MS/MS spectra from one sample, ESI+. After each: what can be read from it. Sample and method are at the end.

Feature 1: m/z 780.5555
strong (>30%): 184.0718 [C5H15NO4P+]
medium (5-30%): 123.1121 147.1202 185.0738 186.0846 191.1906 279.2476 306.2821 361.2691 535.3857 578.5151 [C36H68NO4+] 597.4693 599.4869 601.4943 637.5491 641.5754 721.4902 723.5090
Annotation: Lipid: PC 36:5 (C44H78NO8P, [M+H]+). RT = 12.6 min

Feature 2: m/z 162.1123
strong (>30%): 102.0903 [C5H12NO+ (C2H4O2 lost)] 103.0397 [C4H7O3+ (C3H9N lost)] 162.1136 [precursor]
medium (5-30%): 102.8517 103.1021 110.0103 110.9726 114.0164 120.9686 130.0632 138.9669 139.0085 142.0662 143.0214 154.0412 154.9516 156.9772 158.0538
Annotation: The ion is C7H16NO3+. Likely class: Organonitrogen compounds. RT = 0.3 min

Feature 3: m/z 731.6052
strong (>30%): 184.0727 [C5H15NO4P+]
medium (5-30%): 145.1186 185.0745 195.0043 279.2375 282.2778 [C18H36NO+] 283.2829 376.6760 400.2322 488.7138 512.2296 519.2895 537.6906 591.5724 630.0376 728.4093 728.5061 729.4980
Annotation: [M+H]+ of SM 36:1;O2, C41H83N2O6P (rule-based lipid annotation). Sum composition; the individual chains are not resolved. RT = 12.4 min

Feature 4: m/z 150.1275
strong (>30%): 134.0953 [C9H12N+ (CH4 lost)] 135.1033 150.1270 [precursor]
medium (5-30%): 61.9064 105.0434 106.0667 107.0725 109.0783 110.0838 111.0840 117.0566 120.0788 122.0703 122.0923 123.0867 134.0695 137.1076 148.0874
Annotation: The ion is C10H16N+. RT = 16.3 min

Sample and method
Source: Homo sapiens
Mass spectrometer: maXis
Preparation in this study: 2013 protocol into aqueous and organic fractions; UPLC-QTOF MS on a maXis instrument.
Study design: Human gastrointestinal mucosal biopsies and stool were profiled by untargeted LC-MS metabolomics. Aqueous and organic extraction fractions were measured separately.
Sample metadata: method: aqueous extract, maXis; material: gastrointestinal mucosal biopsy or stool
Data set: Human dataset
